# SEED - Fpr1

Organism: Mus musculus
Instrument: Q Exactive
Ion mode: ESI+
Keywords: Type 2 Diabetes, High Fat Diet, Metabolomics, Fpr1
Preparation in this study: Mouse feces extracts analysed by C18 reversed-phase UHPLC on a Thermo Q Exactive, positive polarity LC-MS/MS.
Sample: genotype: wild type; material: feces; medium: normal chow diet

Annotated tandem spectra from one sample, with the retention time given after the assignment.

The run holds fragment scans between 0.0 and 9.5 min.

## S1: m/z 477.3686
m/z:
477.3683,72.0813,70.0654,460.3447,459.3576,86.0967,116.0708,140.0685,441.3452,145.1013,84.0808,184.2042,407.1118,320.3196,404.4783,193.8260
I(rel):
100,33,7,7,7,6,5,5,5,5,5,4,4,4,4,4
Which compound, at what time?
Ion formula C28H49N2O4+; adduct and structure open. (p = 0.91). RT = 3.8 min.
Assigned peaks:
m/z 477.3683 precursor
m/z 460.3447 C28H46NO4+ loss of NH3
m/z 459.3576 C28H47N2O3+ loss of H2O
m/z 441.3452 C28H45N2O2+ loss of 2 H2O
m/z 145.1013 C11H13+
m/z 116.0708 C5H10NO2+
m/z 86.0967 C5H12N+
m/z 84.0808 C5H10N+
m/z 72.0813 C4H10N+
m/z 70.0654 C4H8N+

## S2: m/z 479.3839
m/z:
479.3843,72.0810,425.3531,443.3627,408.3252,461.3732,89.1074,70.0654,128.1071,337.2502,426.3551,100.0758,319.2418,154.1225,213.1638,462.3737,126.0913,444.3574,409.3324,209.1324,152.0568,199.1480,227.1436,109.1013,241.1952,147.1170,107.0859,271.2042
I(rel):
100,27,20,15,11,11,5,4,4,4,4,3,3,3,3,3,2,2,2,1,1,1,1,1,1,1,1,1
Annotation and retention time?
Tentative: Putrescine-CA (C28H50N2O4, [M+H]+), CC(CCC(=O)NCCCCN)C1CCC2C3C(O)CC4CC(O)CCC4(C)C3CC(O)C12C, or a close isomer. RT = 4.1 min.
Assigned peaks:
m/z 479.3843 precursor
m/z 461.3732 C28H49N2O3+ loss of H2O
m/z 443.3627 C28H47N2O2+ loss of 2 H2O
m/z 425.3531 C28H45N2O+ loss of 3 H2O
m/z 408.3252 C28H42NO+ loss of H9NO3
m/z 337.2502 C19H33N2O3+
m/z 227.1436 C16H19O+
m/z 213.1638 C16H21+
m/z 209.1324 C16H17+
m/z 199.1480 C15H19+
m/z 154.1225 C9H16NO+
m/z 147.1170 C11H15+
m/z 128.1071 C7H14NO+
m/z 126.0913 C7H12NO+
m/z 107.0859 C8H11+
m/z 100.0758 C5H10NO+
m/z 89.1074 C4H13N2+
m/z 72.0810 C4H10N+

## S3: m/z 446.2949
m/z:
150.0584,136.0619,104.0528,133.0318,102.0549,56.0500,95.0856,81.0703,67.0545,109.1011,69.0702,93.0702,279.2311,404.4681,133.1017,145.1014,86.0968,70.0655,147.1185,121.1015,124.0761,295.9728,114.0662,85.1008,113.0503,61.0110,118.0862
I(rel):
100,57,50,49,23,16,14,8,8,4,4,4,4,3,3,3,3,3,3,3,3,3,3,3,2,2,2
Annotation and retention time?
Ion C23H44NO5S+, likely [M+H]+ of C23H43NO5S; structure open. Class: Carboxylic acids and derivatives. (p = 0.92). RT = 4.0 min.
Assigned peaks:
m/z 279.2311 C18H31O2+
m/z 150.0584 C5H12NO2S+
m/z 133.0318 C5H9O2S+
m/z 109.1011 C8H13+
m/z 104.0528 C4H10NS+
m/z 102.0549 C4H8NO2+
m/z 95.0856 C7H11+
m/z 93.0702 C7H9+
m/z 81.0703 C6H9+
m/z 69.0702 C5H9+
m/z 67.0545 C5H7+
m/z 56.0500 C3H6N+

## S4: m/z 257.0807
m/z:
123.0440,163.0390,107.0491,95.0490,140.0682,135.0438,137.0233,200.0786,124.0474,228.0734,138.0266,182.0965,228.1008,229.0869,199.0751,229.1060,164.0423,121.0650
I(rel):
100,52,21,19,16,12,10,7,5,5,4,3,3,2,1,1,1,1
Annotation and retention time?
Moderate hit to Dihydrodaidzein, O1CC(c2ccc(O)cc2)C(=O)c2ccc(O)cc21; C15H12O4 as [M+H]+. The formula is firmer than the structure. Belongs to Phenylpropanoids and polyketides / Isoflavonoids. RT = 3.7 min.
Assigned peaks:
m/z 229.0869 C14H13O3+ loss of CO
m/z 163.0390 C9H7O3+ loss of C6H6O
m/z 137.0233 C7H5O3+
m/z 135.0438 C8H7O2+
m/z 123.0440 C7H7O2+
m/z 121.0650 C8H9O+
m/z 107.0491 C7H7O+
m/z 95.0490 C6H7O+

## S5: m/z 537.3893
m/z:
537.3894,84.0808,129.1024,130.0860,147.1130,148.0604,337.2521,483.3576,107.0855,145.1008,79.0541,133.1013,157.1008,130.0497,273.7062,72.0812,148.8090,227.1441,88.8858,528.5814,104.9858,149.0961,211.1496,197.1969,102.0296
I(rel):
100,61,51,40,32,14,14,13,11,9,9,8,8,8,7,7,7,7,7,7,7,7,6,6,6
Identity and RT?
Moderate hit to Lys-CA, OC1CCC2(C)C(C1)CC(O)C1C2CC(O)C2(C)C(C(C)CCC(=O)NC(CCCCN)C(=O)O)CCC12; C30H52N2O6 as [M+H]+. The formula is firmer than the structure. Alternative with the same formula: Lys-bMCA (CC(CCC(=O)NC(CCCCN)C(=O)O)C1CCC2C3C(O)C(O)C4CC(O)CCC4(C)C3CCC12C). RT = 4.0 min.
Assigned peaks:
m/z 537.3894 precursor
m/z 483.3576 C30H47N2O3+ loss of 3 H2O
m/z 227.1441 C16H19O+
m/z 157.1008 C12H13+
m/z 147.1130 C6H15N2O2+
m/z 145.1008 C11H13+
m/z 133.1013 C10H13+
m/z 130.0860 C6H12NO2+
m/z 129.1024 C6H13N2O+
m/z 107.0855 C8H11+
m/z 84.0808 C5H10N+

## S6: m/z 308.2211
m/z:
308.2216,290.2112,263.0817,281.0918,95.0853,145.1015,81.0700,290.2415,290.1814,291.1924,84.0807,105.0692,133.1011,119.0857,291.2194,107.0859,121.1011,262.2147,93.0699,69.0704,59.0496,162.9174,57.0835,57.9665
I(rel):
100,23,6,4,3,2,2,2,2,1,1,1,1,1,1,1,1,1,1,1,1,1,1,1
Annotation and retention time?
Ion formula C18H30NO3+; adduct and structure open. (p = 0.99). RT = 4.0 min.
Assigned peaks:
m/z 308.2216 precursor
m/z 290.2112 C18H28NO2+ loss of H2O
m/z 145.1015 C11H13+
m/z 133.1011 C10H13+
m/z 121.1011 C9H13+
m/z 119.0857 C9H11+
m/z 107.0859 C8H11+
m/z 105.0692 C8H9+
m/z 95.0853 C7H11+
m/z 93.0699 C7H9+
m/z 84.0807 C5H10N+
m/z 81.0700 C6H9+

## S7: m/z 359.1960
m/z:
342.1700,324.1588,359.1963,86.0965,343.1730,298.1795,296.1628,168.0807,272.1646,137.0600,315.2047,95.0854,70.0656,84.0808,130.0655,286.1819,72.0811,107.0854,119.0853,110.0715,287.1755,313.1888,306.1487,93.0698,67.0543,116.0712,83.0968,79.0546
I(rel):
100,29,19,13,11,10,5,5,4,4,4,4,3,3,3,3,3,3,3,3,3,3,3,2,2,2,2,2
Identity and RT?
Ion formula C20H27N2O4+; adduct and structure open. (p = 0.98). RT = 3.6 min.
Assigned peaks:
m/z 359.1963 precursor
m/z 342.1700 C20H24NO4+ loss of NH3
m/z 324.1588 C20H22NO3+ loss of H2O + NH3
m/z 298.1795 C19H24NO2+ loss of CH3NO2
m/z 296.1628 C19H22NO2+ loss of CH5NO2
m/z 272.1646 C17H22NO2+ loss of C3H5NO2
m/z 168.0807 C12H10N+
m/z 137.0600 C8H9O2+
m/z 86.0965 C5H12N+

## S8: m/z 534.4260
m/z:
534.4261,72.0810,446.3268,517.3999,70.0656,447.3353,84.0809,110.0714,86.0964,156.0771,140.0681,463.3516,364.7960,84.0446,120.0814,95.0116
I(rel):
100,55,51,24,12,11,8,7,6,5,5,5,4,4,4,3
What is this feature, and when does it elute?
Ion formula C31H56N3O4+; adduct and structure open. Class: Steroids and steroid derivatives. (p = 1.00). RT = 3.5 min.
Assigned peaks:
m/z 534.4261 precursor
m/z 517.3999 C31H53N2O4+ loss of NH3
m/z 463.3516 C27H47N2O4+ loss of C4H9N
m/z 447.3353 C27H45NO4+•
m/z 446.3268 C27H44NO4+ loss of C4H12N2
m/z 156.0771 C6H10N3O2+
m/z 120.0814 C8H10N+
m/z 110.0714 C5H8N3+
m/z 86.0964 C5H12N+
m/z 84.0809 C5H10N+
m/z 84.0446 C4H6NO+
m/z 72.0810 C4H10N+
m/z 70.0656 C4H8N+

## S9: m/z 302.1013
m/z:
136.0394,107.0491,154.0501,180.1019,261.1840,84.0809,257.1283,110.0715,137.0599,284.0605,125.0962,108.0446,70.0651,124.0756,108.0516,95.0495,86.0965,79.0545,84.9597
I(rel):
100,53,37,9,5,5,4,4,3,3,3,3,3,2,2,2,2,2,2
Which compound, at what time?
Ion C16H16NO5+, likely [M+H]+ of C16H15NO5; structure open. Class: Benzene and substituted derivatives. (p = 0.98). RT = 3.4 min.
Assigned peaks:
m/z 154.0501 C7H8NO3+
m/z 136.0394 C7H6NO2+
m/z 107.0491 C7H7O+
m/z 84.0809 C5H10N+

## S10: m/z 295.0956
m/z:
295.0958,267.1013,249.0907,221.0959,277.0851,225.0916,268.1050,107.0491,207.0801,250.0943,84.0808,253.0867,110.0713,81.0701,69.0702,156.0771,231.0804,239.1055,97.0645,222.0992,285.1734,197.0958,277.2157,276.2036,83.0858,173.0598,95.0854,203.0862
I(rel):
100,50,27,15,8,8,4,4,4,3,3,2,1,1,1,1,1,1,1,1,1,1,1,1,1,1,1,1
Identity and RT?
Ion formula C18H15O4+; adduct and structure open. (p = 1.00). RT = 3.4 min.
Assigned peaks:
m/z 295.0958 precursor
m/z 277.0851 C18H13O3+ loss of H2O
m/z 267.1013 C17H15O3+ loss of CO
m/z 253.0867 C16H13O3+ loss of C2H2O
m/z 249.0907 C17H13O2+ loss of CH2O2
m/z 225.0916 C15H13O2+ loss of C3H2O2
m/z 221.0959 C16H13O+ loss of C2H2O3
m/z 207.0801 C15H11O+ loss of C3H4O3
m/z 107.0491 C7H7O+

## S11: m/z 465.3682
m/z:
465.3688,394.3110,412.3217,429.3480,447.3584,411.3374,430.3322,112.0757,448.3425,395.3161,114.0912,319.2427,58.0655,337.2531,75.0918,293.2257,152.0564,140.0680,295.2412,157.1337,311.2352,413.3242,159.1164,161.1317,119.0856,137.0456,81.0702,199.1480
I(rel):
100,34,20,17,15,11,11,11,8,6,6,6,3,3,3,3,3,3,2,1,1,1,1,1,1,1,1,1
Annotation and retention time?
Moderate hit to 1,3-diaminopropane-CA, CC12C(O)CC3C(C(O)CC4CC(O)CCC43C)C1CCC2C(C)CCC(=O)NCCCN; C27H48N2O4 as [M+H]+. The formula is firmer than the structure. RT = 4.1 min.
Assigned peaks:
m/z 465.3688 precursor
m/z 448.3425 C27H46NO4+ loss of NH3
m/z 430.3322 C27H44NO3+ loss of H2O + NH3
m/z 412.3217 C27H42NO2+ loss of 2 H2O + NH3
m/z 411.3374 C27H43N2O+ loss of 3 H2O
m/z 394.3110 C27H40NO+ loss of H9NO3
m/z 337.2531 C24H33O+
m/z 319.2427 C24H31+
m/z 199.1480 C15H19+
m/z 161.1317 C12H17+
m/z 159.1164 C12H15+
m/z 157.1337 C8H17N2O+
m/z 119.0856 C9H11+
m/z 114.0912 C6H12NO+
m/z 112.0757 C6H10NO+
m/z 81.0702 C6H9+
m/z 75.0918 C3H11N2+
m/z 58.0655 C3H8N+

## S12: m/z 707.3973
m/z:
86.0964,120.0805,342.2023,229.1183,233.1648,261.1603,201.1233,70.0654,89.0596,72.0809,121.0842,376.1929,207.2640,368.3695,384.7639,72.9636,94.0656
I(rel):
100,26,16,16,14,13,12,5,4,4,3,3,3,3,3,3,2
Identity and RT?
Ion formula C34H55N6O10+; adduct and structure open. Class: Carboxylic acids and derivatives. (p = 0.97). RT = 3.7 min.
Assigned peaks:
m/z 342.2023 C16H28N3O5+
m/z 261.1603 C15H21N2O2+
m/z 233.1648 C14H21N2O+
m/z 229.1183 C10H17N2O4+
m/z 201.1233 C9H17N2O3+
m/z 120.0805 C8H10N+
m/z 86.0964 C5H12N+
m/z 70.0654 C4H8N+

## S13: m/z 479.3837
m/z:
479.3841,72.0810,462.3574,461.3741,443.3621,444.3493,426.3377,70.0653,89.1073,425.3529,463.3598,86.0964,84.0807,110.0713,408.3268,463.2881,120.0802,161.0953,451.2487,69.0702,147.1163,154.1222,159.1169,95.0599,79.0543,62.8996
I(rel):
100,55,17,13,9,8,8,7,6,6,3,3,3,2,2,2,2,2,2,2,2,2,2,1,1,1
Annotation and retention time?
Ion formula C28H51N2O4+; adduct and structure open. Class: Steroids and steroid derivatives. (p = 1.00). RT = 3.7 min.
Assigned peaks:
m/z 479.3841 precursor
m/z 462.3574 C28H48NO4+ loss of NH3
m/z 461.3741 C28H49N2O3+ loss of H2O
m/z 444.3493 C28H46NO3+ loss of H2O + NH3
m/z 443.3621 C28H47N2O2+ loss of 2 H2O
m/z 426.3377 C28H44NO2+ loss of 2 H2O + NH3
m/z 425.3529 C28H45N2O+ loss of 3 H2O
m/z 89.1073 C4H13N2+
m/z 86.0964 C5H12N+
m/z 84.0807 C5H10N+
m/z 72.0810 C4H10N+
m/z 70.0653 C4H8N+

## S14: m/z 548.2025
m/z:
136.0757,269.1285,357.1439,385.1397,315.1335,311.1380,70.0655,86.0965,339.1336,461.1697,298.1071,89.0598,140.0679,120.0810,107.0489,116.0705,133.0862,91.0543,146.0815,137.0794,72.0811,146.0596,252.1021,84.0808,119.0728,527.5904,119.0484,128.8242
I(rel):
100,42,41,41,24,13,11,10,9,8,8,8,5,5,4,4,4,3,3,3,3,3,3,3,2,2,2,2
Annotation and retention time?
Ion C29H30N3O8+, likely [M+H]+ of C29H29N3O8; structure open. Class: Carboxylic acids and derivatives. (p = 0.94). RT = 3.2 min.
Ranked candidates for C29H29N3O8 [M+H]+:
CC(=O)NC1Cc2ccc(cc2)Oc2cc(ccc2O)CC(C(=O)O)N=C(O)C(Cc2ccc(O)cc2)N=C1O (18%)
CC(=O)NC1Cc2cccc(c2)Oc2cc(ccc2O)CC(C(=O)O)NC(=O)C(Cc2ccc(O)cc2)NC1=O (15%)
not listed (67%)
Assigned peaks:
m/z 461.1697 C26H25N2O6+ loss of C3H5NO2
m/z 385.1397 C20H21N2O6+
m/z 357.1439 C19H21N2O5+
m/z 339.1336 C19H19N2O4+
m/z 315.1335 C17H19N2O4+
m/z 311.1380 C18H19N2O3+
m/z 298.1071 C17H16NO4+
m/z 269.1285 C16H17N2O2+
m/z 136.0757 C8H10NO+
m/z 120.0810 C8H10N+
m/z 116.0705 C5H10NO2+
m/z 107.0489 C7H7O+
m/z 86.0965 C5H12N+
m/z 70.0655 C4H8N+

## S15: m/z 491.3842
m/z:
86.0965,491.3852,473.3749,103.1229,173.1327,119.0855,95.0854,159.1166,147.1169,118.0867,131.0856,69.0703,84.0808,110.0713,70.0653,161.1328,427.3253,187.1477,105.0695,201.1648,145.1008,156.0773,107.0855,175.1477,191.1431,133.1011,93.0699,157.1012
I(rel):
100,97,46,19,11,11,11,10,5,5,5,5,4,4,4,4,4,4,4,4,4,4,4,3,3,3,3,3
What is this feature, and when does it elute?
Ion C29H51N2O4+, likely [M+H]+ of C29H50N2O4; structure open. Class: Steroids and steroid derivatives. (p = 0.71). RT = 4.0 min.
Ranked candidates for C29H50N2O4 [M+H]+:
CC(CCC(=O)NCCCCCN)C1CCC2C3C(O)CC4CC(O)CCC4(C)C3CC(=O)C12C (in silico) (11%)
CC(CCC(=O)NCCCCCN)C1CCC2C3C(=O)C(O)C4CC(O)CCC4(C)C3CCC12C (in silico) (4%)
not listed (85%)
Assigned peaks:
m/z 491.3852 precursor
m/z 473.3749 C29H49N2O3+ loss of H2O
m/z 173.1327 C13H17+
m/z 161.1328 C12H17+
m/z 159.1166 C12H15+
m/z 147.1169 C11H15+
m/z 131.0856 C10H11+
m/z 119.0855 C9H11+
m/z 118.0867 C5H12NO2+
m/z 103.1229 C5H15N2+
m/z 95.0854 C7H11+
m/z 86.0965 C5H12N+
m/z 84.0808 C5H10N+
m/z 70.0653 C4H8N+
m/z 69.0703 C5H9+

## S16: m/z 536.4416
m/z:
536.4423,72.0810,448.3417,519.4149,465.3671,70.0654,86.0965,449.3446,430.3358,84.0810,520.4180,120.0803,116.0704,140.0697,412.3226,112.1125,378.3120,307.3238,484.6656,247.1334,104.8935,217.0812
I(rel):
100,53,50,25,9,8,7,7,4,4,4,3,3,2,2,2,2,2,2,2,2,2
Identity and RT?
Level 3: related to the [M+H]+ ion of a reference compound, CC(CCC(=O)NCCCNCCCCN)C1CCC2C3C(O)CC4CC(O)CCC4(C)C3CCC12C, with +O (+15.9949 Da). Formula C31H57N3O4, [M+H]+. Treat the relationship as a lead only. RT = 3.3 min.
Assigned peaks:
m/z 536.4423 precursor
m/z 519.4149 C31H55N2O4+ loss of NH3
m/z 448.3417 C27H46NO4+ loss of C4H12N2
m/z 112.1125 C7H14N+
m/z 84.0810 C5H10N+
m/z 72.0810 C4H10N+

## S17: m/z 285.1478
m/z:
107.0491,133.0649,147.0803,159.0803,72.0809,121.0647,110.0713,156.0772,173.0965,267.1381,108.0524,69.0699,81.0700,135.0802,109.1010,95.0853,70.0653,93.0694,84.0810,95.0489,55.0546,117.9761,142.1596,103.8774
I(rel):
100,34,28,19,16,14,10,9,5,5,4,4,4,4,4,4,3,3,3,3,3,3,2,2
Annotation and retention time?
Ion formula C18H21O3+; adduct and structure open. (p = 1.00). RT = 3.7 min.
Assigned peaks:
m/z 267.1381 C18H19O2+ loss of H2O
m/z 173.0965 C12H13O+
m/z 159.0803 C11H11O+
m/z 147.0803 C10H11O+
m/z 133.0649 C9H9O+
m/z 121.0647 C8H9O+
m/z 107.0491 C7H7O+

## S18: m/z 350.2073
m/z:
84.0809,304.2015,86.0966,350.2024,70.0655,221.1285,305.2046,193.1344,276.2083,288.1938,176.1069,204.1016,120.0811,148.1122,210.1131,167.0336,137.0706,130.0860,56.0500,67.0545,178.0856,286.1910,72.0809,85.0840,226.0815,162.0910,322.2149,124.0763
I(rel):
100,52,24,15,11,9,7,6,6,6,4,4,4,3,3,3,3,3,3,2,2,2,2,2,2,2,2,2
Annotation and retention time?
Ion formula probably C18H28N3O4+. (p = 0.77). RT = 3.2 min.
Assigned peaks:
m/z 304.2015 C17H26N3O2+ loss of CH2O2
m/z 221.1285 C12H17N2O2+
m/z 193.1344 C11H17N2O+
m/z 176.1069 C11H14NO+
m/z 86.0966 C5H12N+
m/z 84.0809 C5H10N+
m/z 70.0655 C4H8N+
